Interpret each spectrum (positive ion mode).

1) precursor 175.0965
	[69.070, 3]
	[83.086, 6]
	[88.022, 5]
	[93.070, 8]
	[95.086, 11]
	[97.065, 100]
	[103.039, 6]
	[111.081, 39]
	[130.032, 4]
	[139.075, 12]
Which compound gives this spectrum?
Composition C8H15O4+; not identified further. (p = 0.99). Elutes at 2.4 min.
Peak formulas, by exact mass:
83.086 = C6H11+ (loss of C2H4O4)
93.070 = C7H9+ (loss of CH6O4)
95.086 = C7H11+ (loss of CH4O4)
97.065 = C6H9O+ (loss of C2H6O3)
103.039 = C4H7O3+ (loss of C4H8O)
111.081 = C7H11O+ (loss of CH2O2 + H2O)
139.075 = C8H11O2+ (loss of 2 H2O)

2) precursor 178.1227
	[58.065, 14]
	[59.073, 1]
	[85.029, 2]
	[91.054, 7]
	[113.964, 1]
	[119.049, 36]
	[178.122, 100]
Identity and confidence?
Composition C11H16NO+; not identified further. (p = 1.00). Elutes at 2.4 min.
Peak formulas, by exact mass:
58.065 = C3H8N+
91.054 = C7H7+ (loss of C4H9NO)
119.049 = C8H7O+ (loss of C3H9N)
178.122 = C11H16NO+ (precursor)
Structure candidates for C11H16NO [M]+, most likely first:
(3-formylphenyl)methyl-trimethylazanium, C[N+](C)(C)Cc1cccc(C=O)c1 (0.15)
(2-formylphenyl)methyl-trimethylazanium, C[N+](C)(C)Cc1ccccc1C=O (0.15)
trimethyl(phenacyl)azanium, C[N+](C)(C)CC(=O)c1ccccc1 (0.15)
(4-formylphenyl)methyl-trimethylazanium, C[N+](C)(C)Cc1ccc(C=O)cc1 (0.04)
something else (0.51)

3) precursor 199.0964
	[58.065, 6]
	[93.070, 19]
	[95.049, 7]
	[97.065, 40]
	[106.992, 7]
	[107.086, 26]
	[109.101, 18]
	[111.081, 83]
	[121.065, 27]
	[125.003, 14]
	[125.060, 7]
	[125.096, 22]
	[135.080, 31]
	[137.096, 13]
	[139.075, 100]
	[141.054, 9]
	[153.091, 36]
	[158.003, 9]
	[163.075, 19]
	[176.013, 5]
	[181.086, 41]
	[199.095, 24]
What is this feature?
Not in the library, but it fragments like Hydroxyphenyllactic acid (O=C(O)C(O)Cc1ccc(O)cc1) offset by +16.0313 = +CH4. That gives C10H14O4 ([M+H]+). The scaffold is a hypothesis. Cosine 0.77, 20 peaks. Elutes at 2.5 min.
Peak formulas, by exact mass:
93.070 = C7H9+
95.049 = C6H7O+
97.065 = C6H9O+
107.086 = C8H11+ (loss of C2H4O4)
109.101 = C8H13+ (loss of C2H2O4)
111.081 = C7H11O+ (loss of C3H4O3)
121.065 = C8H9O+ (loss of C2H6O3)
125.096 = C8H13O+ (loss of C2H2O3)
135.080 = C9H11O+ (loss of CH2O2 + H2O)
137.096 = C9H13O+ (loss of CH2O3)
139.075 = C8H11O2+ (loss of C2H4O2)
153.091 = C9H13O2+ (loss of CH2O2)
163.075 = C10H11O2+ (loss of 2 H2O)
181.086 = C10H13O3+ (loss of H2O)
199.095 = C10H15O4+ (precursor)

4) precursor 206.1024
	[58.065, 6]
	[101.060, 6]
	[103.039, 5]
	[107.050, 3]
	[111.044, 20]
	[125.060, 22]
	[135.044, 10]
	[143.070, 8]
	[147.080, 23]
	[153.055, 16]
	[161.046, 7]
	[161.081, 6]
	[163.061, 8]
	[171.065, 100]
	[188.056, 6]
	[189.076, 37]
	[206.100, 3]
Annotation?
Likely formula C8H12O5 ([M+NH4]+, ion C8H16NO5+). (p = 0.95). Elutes at 2.5 min.
Peak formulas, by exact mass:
101.060 = C5H9O2+
103.039 = C4H7O3+
111.044 = C6H7O2+ (loss of C2H9NO3)
125.060 = C7H9O2+ (loss of CH7NO3)
135.044 = C8H7O2+ (loss of H9NO3)
143.070 = C7H11O3+ (loss of CH5NO2)
153.055 = C8H9O3+ (loss of 2 H2O + NH3)
161.081 = C7H13O4+ (loss of CH3NO)
171.065 = C8H11O4+ (loss of H2O + NH3)
189.076 = C8H13O5+ (loss of NH3)
206.100 = C8H16NO5+ (precursor)

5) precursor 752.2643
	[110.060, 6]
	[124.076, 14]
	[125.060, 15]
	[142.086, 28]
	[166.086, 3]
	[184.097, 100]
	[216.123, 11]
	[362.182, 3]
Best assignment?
The ion is best explained as C24H50NO25+. Elutes at 2.5 min.
Peak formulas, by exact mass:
125.060 = C7H9O2+
184.097 = C9H14NO3+
216.123 = C10H18NO4+

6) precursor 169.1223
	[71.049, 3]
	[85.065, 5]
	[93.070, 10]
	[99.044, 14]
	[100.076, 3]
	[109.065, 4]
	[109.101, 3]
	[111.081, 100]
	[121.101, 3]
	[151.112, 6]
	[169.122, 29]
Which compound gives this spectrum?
Composition C10H17O2+; not identified further. (p = 1.00). Elutes at 2.5 min.
Peak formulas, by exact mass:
85.065 = C5H9O+ (loss of C5H8O)
93.070 = C7H9+ (loss of C3H8O2)
99.044 = C5H7O2+ (loss of C5H10)
109.065 = C7H9O+ (loss of C3H8O)
111.081 = C7H11O+ (loss of C3H6O)
151.112 = C10H15O+ (loss of H2O)
169.122 = C10H17O2+ (precursor)

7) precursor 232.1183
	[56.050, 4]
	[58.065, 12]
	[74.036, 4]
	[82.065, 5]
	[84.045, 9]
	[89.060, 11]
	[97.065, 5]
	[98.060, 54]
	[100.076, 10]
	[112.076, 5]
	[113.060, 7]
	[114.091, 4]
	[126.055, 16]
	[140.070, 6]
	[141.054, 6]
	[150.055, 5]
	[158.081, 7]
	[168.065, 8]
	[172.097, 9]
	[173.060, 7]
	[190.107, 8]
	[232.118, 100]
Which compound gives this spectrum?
Composition C10H18NO5+; not identified further. (p = 0.99). Elutes at 2.5 min.
Peak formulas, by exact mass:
56.050 = C3H6N+
58.065 = C3H8N+
82.065 = C5H8N+
84.045 = C4H6NO+
89.060 = C4H9O2+
97.065 = C6H9O+
98.060 = C5H8NO+
100.076 = C5H10NO+
112.076 = C6H10NO+
113.060 = C6H9O2+
114.091 = C6H12NO+
126.055 = C6H8NO2+
140.070 = C7H10NO2+ (loss of C3H8O3)
141.054 = C7H9O3+ (loss of C3H9NO2)
150.055 = C8H8NO2+ (loss of C2H10O3)
158.081 = C7H12NO3+ (loss of C3H6O2)
168.065 = C8H10NO3+ (loss of C2H8O2)
172.097 = C8H14NO3+ (loss of C2H4O2)
190.107 = C8H16NO4+ (loss of C2H2O)
232.118 = C10H18NO5+ (precursor)

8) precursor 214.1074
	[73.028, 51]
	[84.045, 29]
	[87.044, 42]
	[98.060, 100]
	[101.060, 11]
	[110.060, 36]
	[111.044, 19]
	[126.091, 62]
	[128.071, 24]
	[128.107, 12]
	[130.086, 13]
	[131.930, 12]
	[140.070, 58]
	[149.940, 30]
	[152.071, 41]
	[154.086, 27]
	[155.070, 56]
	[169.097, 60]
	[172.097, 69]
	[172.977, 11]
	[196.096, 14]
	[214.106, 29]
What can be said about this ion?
Composition C10H16NO4+; not identified further. (p = 0.99). Elutes at 2.5 min.
Peak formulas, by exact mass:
73.028 = C3H5O2+
84.045 = C4H6NO+
87.044 = C4H7O2+
98.060 = C5H8NO+
101.060 = C5H9O2+
110.060 = C6H8NO+
111.044 = C6H7O2+
126.091 = C7H12NO+ (loss of C3H4O3)
128.071 = C6H10NO2+ (loss of C4H6O2)
128.107 = C7H14NO+ (loss of C3H2O3)
130.086 = C6H12NO2+ (loss of C4H4O2)
140.070 = C7H10NO2+ (loss of C3H6O2)
152.071 = C8H10NO2+ (loss of C2H6O2)
154.086 = C8H12NO2+ (loss of C2H4O2)
155.070 = C8H11O3+ (loss of C2H5NO)
172.097 = C8H14NO3+ (loss of C2H2O)
196.096 = C10H14NO3+ (loss of H2O)
214.106 = C10H16NO4+ (precursor)

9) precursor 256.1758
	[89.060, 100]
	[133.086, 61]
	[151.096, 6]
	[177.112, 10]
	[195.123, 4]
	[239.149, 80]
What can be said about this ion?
pentaethylene glycol, OCCOCCOCCOCCOCCO; C10H22O6, [M+NH4]+. No standard was run. Class: Organooxygen compounds. (p = 0.91). Elutes at 2.5 min.
Peak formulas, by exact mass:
89.060 = C4H9O2+
133.086 = C6H13O3+
151.096 = C6H15O4+
177.112 = C8H17O4+ (loss of C2H9NO2)
239.149 = C10H23O6+ (loss of NH3)
Structure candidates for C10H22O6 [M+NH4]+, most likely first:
pentaethylene glycol, OCCOCCOCCOCCOCCO (0.91)
something else (0.09)

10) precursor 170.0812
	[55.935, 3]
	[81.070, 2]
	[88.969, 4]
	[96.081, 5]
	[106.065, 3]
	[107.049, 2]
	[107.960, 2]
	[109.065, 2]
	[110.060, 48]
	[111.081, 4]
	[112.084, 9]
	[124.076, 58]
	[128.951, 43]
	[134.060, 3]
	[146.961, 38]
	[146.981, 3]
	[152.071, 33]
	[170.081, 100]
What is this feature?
Composition C8H12NO3+; not identified further. (p = 0.97). Elutes at 2.6 min.
Peak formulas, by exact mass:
96.081 = C6H10N+ (loss of C2H2O3)
106.065 = C7H8N+ (loss of CH2O2 + H2O)
110.060 = C6H8NO+ (loss of C2H4O2)
111.081 = C7H11O+ (loss of CHNO2)
124.076 = C7H10NO+ (loss of CH2O2)
134.060 = C8H8NO+ (loss of 2 H2O)
152.071 = C8H10NO2+ (loss of H2O)
170.081 = C8H12NO3+ (precursor)

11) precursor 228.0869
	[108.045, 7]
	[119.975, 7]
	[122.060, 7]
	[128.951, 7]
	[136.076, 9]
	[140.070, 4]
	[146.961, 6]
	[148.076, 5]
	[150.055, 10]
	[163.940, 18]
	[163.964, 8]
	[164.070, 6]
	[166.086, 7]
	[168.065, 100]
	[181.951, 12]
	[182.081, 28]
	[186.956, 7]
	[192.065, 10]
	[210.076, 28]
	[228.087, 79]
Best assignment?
Likely formula C10H13NO5 ([M+H]+, ion C10H14NO5+). (p = 0.91). Elutes at 2.6 min.
Peak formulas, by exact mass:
108.045 = C6H6NO+
122.060 = C7H8NO+
136.076 = C8H10NO+ (loss of C2H4O4)
140.070 = C7H10NO2+ (loss of C3H4O3)
148.076 = C9H10NO+ (loss of CH4O4)
150.055 = C8H8NO2+ (loss of C2H6O3)
164.070 = C9H10NO2+ (loss of CH2O2 + H2O)
166.086 = C9H12NO2+ (loss of CH2O3)
168.065 = C8H10NO3+ (loss of C2H4O2)
182.081 = C9H12NO3+ (loss of CH2O2)
192.065 = C10H10NO3+ (loss of 2 H2O)
210.076 = C10H12NO4+ (loss of H2O)
228.087 = C10H14NO5+ (precursor)
Structure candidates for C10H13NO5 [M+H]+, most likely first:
O=C(O)CCc1c[nH]c(CO)c1CC(=O)O (0.07)
2-[(3-oxocyclohexen-1-yl)amino]butanedioic acid, O=C(O)CC(NC1=CC(=O)CCC1)C(=O)O (0.04)
something else (0.89)

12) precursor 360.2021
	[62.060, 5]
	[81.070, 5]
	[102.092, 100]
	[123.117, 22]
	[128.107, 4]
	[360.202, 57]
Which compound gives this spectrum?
Composition C17H30NO7+; not identified further. (p = 0.97). Elutes at 2.6 min.
Peak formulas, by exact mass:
62.060 = C2H8NO+
81.070 = C6H9+
102.092 = C5H12NO+
123.117 = C9H15+
128.107 = C7H14NO+
360.202 = C17H30NO7+ (precursor)

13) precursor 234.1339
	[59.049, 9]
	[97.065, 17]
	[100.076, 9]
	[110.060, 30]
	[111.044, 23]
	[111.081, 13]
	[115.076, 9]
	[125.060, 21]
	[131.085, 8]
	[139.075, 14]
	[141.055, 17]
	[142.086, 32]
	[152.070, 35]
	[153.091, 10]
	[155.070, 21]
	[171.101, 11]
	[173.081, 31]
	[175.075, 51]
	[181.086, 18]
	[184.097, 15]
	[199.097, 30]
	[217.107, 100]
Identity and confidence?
Composition C10H20NO5+; not identified further. (p = 1.00). Elutes at 2.6 min.
Peak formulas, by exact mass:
59.049 = C3H7O+
97.065 = C6H9O+
111.044 = C6H7O2+
111.081 = C7H11O+
115.076 = C6H11O2+
125.060 = C7H9O2+
139.075 = C8H11O2+ (loss of C2H9NO3)
141.055 = C7H9O3+ (loss of C3H11NO2)
152.070 = C8H10NO2+ (loss of C2H10O3)
153.091 = C9H13O2+ (loss of CH7NO3)
155.070 = C8H11O3+ (loss of C2H9NO2)
171.101 = C9H15O3+ (loss of CH5NO2)
173.081 = C8H13O4+ (loss of C2H7NO)
181.086 = C10H13O3+ (loss of 2 H2O + NH3)
184.097 = C9H14NO3+ (loss of CH6O2)
199.097 = C10H15O4+ (loss of H2O + NH3)
217.107 = C10H17O5+ (loss of NH3)

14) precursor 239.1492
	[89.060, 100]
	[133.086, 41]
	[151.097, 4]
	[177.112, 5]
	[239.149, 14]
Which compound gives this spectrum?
Composition C10H23O6+; not identified further. May be an in-source fragment. (p = 1.00). Elutes at 2.6 min.
Peak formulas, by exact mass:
89.060 = C4H9O2+
133.086 = C6H13O3+
177.112 = C8H17O4+ (loss of C2H6O2)
239.149 = C10H23O6+ (precursor)

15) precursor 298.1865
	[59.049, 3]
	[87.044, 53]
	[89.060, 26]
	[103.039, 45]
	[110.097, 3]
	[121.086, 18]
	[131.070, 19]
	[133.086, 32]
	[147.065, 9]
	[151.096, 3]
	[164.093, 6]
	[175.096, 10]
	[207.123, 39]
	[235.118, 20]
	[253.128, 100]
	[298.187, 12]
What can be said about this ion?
Likely formula C12H24O7 ([M+NH4]+, ion C12H28NO7+). Class: Carboxylic acids and derivatives. (p = 0.97). Elutes at 2.6 min.
Peak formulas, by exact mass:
87.044 = C4H7O2+
89.060 = C4H9O2+
103.039 = C4H7O3+
121.086 = C5H13O3+
131.070 = C6H11O3+
133.086 = C6H13O3+
147.065 = C6H11O4+
207.123 = C9H19O5+ (loss of C3H9NO2)
235.118 = C10H19O6+ (loss of C2H9NO)
253.128 = C10H21O7+ (loss of C2H7N)
298.187 = C12H28NO7+ (precursor)
Structure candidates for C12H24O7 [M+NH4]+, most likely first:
CCOC(=O)COCCOCCOCCOCCO (0.48)
something else (0.52)

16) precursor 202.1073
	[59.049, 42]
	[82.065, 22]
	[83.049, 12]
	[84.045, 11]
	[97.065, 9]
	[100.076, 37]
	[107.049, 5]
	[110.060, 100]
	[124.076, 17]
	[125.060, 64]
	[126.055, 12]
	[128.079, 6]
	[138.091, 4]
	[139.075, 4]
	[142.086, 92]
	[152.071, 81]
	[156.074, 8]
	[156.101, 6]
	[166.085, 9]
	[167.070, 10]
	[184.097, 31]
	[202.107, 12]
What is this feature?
Composition C9H16NO4+; not identified further. (p = 0.93). Elutes at 2.6 min.
Peak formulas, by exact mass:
59.049 = C3H7O+
82.065 = C5H8N+
83.049 = C5H7O+
84.045 = C4H6NO+
97.065 = C6H9O+
100.076 = C5H10NO+
107.049 = C7H7O+ (loss of C2H9NO3)
110.060 = C6H8NO+ (loss of C3H8O3)
124.076 = C7H10NO+ (loss of C2H6O3)
125.060 = C7H9O2+ (loss of C2H7NO2)
126.055 = C6H8NO2+ (loss of C3H8O2)
139.075 = C8H11O2+ (loss of CH5NO2)
142.086 = C7H12NO2+ (loss of C2H4O2)
152.071 = C8H10NO2+ (loss of CH6O2)
156.101 = C8H14NO2+ (loss of CH2O2)
167.070 = C9H11O3+ (loss of H2O + NH3)
184.097 = C9H14NO3+ (loss of H2O)
202.107 = C9H16NO4+ (precursor)

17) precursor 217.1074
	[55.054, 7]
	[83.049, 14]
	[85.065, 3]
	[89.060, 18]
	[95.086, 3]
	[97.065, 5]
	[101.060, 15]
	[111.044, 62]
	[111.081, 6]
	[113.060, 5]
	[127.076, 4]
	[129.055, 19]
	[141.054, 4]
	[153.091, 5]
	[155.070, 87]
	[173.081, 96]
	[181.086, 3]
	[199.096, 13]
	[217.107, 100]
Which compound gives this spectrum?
Composition C10H17O5+; not identified further. (p = 0.99). Elutes at 2.7 min.
Peak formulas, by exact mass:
55.054 = C4H7+
83.049 = C5H7O+
89.060 = C4H9O2+
97.065 = C6H9O+
101.060 = C5H9O2+
111.044 = C6H7O2+
111.081 = C7H11O+
113.060 = C6H9O2+
127.076 = C7H11O2+ (loss of C3H6O3)
129.055 = C6H9O3+ (loss of C4H8O2)
153.091 = C9H13O2+ (loss of CH2O2 + H2O)
155.070 = C8H11O3+ (loss of C2H6O2)
173.081 = C8H13O4+ (loss of C2H4O)
199.096 = C10H15O4+ (loss of H2O)
217.107 = C10H17O5+ (precursor)

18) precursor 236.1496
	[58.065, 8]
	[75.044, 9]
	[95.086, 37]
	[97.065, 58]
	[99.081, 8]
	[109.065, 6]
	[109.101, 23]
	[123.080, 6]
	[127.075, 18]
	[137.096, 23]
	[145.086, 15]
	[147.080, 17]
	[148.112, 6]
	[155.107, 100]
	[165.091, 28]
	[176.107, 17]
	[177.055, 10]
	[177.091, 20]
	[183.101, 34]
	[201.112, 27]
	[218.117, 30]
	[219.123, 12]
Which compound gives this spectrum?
Likely formula C10H18O5 ([M+NH4]+, ion C10H22NO5+). (p = 0.99). Elutes at 2.7 min.
Peak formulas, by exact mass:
75.044 = C3H7O2+
95.086 = C7H11+
97.065 = C6H9O+
99.081 = C6H11O+
109.065 = C7H9O+
109.101 = C8H13+
123.080 = C8H11O+
127.075 = C7H11O2+
137.096 = C9H13O+ (loss of CH9NO4)
145.086 = C7H13O3+ (loss of C3H9NO2)
147.080 = C10H11O+ (loss of H11NO4)
155.107 = C9H15O2+ (loss of CH7NO3)
165.091 = C10H13O2+ (loss of H9NO3)
183.101 = C10H15O3+ (loss of 2 H2O + NH3)
201.112 = C10H17O4+ (loss of H2O + NH3)

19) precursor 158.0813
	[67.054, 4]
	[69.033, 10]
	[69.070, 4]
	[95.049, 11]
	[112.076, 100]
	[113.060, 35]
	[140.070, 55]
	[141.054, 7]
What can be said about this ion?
Composition C7H12NO3+; not identified further. (p = 1.00). Elutes at 2.7 min.
Peak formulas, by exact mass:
69.033 = C4H5O+ (loss of C3H7NO2)
69.070 = C5H9+ (loss of C2H3NO3)
95.049 = C6H7O+ (loss of CH5NO2)
112.076 = C6H10NO+ (loss of CH2O2)
113.060 = C6H9O2+ (loss of CH3NO)
140.070 = C7H10NO2+ (loss of H2O)
141.054 = C7H9O3+ (loss of NH3)

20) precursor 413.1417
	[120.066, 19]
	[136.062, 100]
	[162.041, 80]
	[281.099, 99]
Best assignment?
[M+H]+ of N6-Threonylcarbamoyladenosine (C15H20N6O8); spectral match. CC(O)C(NC(=O)Nc1ncnc2c1ncn2C1OC(CO)C(O)C1O)C(=O)O. Elutes at 2.7 min.
Peak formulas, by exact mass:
120.066 = C4H10NO3+
136.062 = C5H6N5+ protonated adenine
162.041 = C6H4N5O+
281.099 = C10H13N6O4+

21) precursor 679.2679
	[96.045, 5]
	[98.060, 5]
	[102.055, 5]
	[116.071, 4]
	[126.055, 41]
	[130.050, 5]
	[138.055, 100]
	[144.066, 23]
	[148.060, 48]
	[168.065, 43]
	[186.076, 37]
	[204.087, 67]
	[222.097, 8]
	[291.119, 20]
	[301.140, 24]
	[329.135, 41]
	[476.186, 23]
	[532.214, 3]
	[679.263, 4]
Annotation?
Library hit: (NAG)(anNAM)-Ae; C27H42N4O16; [M+H]+; CC(=O)NC1C(OC2C3COC(O3)C(NC(C)=O)C2OC(C)C(=O)NC(C)C(=O)NC(CCC(=O)O)C(=O)O)OC(CO)C(O)C1O. Stereochemistry is not determined. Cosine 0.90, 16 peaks. Elutes at 2.8 min.
Peak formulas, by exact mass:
96.045 = C5H6NO+
98.060 = C5H8NO+
102.055 = C4H8NO2+
116.071 = C5H10NO2+
126.055 = C6H8NO2+
130.050 = C5H8NO3+
138.055 = C7H8NO2+
144.066 = C6H10NO3+
148.060 = C5H10NO4+
168.065 = C8H10NO3+
186.076 = C8H12NO4+
204.087 = C8H14NO5+ HexNAc oxonium
291.119 = C11H19N2O7+
301.140 = C13H21N2O6+
329.135 = C14H21N2O7+
679.263 = C27H43N4O16+ (precursor)

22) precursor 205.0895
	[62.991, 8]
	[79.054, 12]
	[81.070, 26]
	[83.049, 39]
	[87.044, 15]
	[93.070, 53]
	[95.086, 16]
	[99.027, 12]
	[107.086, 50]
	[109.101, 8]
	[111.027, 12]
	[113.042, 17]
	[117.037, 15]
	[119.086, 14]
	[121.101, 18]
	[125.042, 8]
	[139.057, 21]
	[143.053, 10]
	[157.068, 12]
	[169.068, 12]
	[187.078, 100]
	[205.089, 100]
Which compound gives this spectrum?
Composition C9H17O3S+; not identified further. (p = 0.99). Elutes at 2.8 min.
Peak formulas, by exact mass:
62.991 = CH3OS+
79.054 = C6H7+
81.070 = C6H9+
83.049 = C5H7O+
87.044 = C4H7O2+
93.070 = C7H9+
95.086 = C7H11+
99.027 = C5H7S+
107.086 = C8H11+ (loss of CH6O3S)
109.101 = C8H13+ (loss of CH4O3S)
111.027 = C6H7S+ (loss of C3H10O3)
113.042 = C6H9S+ (loss of C3H8O3)
117.037 = C5H9OS+ (loss of C4H8O2)
119.086 = C9H11+ (loss of H6O3S)
121.101 = C9H13+ (loss of H4O3S)
125.042 = C7H9S+ (loss of C2H8O3)
139.057 = C8H11S+ (loss of CH6O3)
143.053 = C7H11OS+ (loss of C2H6O2)
157.068 = C8H13OS+ (loss of CH4O2)
169.068 = C9H13OS+ (loss of 2 H2O)
187.078 = C9H15O2S+ (loss of H2O)
205.089 = C9H17O3S+ (precursor)

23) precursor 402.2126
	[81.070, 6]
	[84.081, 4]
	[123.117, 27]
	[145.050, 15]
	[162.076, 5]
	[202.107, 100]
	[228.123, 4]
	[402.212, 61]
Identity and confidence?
Likely formula C19H31NO8 ([M+H]+, ion C19H32NO8+). (p = 0.98). Elutes at 2.8 min.
Peak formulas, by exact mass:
81.070 = C6H9+
123.117 = C9H15+
145.050 = C6H9O4+
162.076 = C6H12NO4+
202.107 = C9H16NO4+
402.212 = C19H32NO8+ (precursor)
Structure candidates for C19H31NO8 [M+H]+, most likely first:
CC1(C)CC(OC(=O)CCC(=O)O)CC(C)(C)N1CCOC(=O)CCC(=O)O (in silico) (0.22)
something else (0.78)

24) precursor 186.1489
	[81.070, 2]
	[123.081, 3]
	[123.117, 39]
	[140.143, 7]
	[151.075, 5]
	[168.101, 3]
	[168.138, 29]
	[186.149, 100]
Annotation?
Likely formula C10H19NO2 ([M+H]+, ion C10H20NO2+). (p = 0.87). Elutes at 2.8 min.
Peak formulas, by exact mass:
81.070 = C6H9+
123.081 = C8H11O+ (loss of C2H9NO)
123.117 = C9H15+ (loss of CH5NO2)
140.143 = C9H18N+ (loss of CH2O2)
168.138 = C10H18NO+ (loss of H2O)
186.149 = C10H20NO2+ (precursor)

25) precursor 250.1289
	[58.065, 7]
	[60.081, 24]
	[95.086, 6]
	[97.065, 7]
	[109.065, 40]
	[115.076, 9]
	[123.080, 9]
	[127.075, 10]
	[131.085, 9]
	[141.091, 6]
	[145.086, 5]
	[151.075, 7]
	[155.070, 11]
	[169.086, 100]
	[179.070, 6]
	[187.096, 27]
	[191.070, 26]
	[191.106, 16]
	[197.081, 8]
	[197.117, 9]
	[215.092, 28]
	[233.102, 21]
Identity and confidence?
Composition C10H20NO6+; not identified further. (p = 1.00). Elutes at 2.8 min.
Peak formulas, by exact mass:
95.086 = C7H11+
97.065 = C6H9O+
109.065 = C7H9O+
115.076 = C6H11O2+
123.080 = C8H11O+
127.075 = C7H11O2+
141.091 = C8H13O2+
145.086 = C7H13O3+
151.075 = C9H11O2+ (loss of CH9NO4)
155.070 = C8H11O3+ (loss of C2H9NO3)
169.086 = C9H13O3+ (loss of CH7NO3)
179.070 = C10H11O3+ (loss of H9NO3)
187.096 = C9H15O4+ (loss of CH5NO2)
197.081 = C10H13O4+ (loss of 2 H2O + NH3)
215.092 = C10H15O5+ (loss of H2O + NH3)
233.102 = C10H17O6+ (loss of NH3)

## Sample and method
Organism listed for the study: Cyanobacteria
Mass spectrometer: Q Exactive
Preparation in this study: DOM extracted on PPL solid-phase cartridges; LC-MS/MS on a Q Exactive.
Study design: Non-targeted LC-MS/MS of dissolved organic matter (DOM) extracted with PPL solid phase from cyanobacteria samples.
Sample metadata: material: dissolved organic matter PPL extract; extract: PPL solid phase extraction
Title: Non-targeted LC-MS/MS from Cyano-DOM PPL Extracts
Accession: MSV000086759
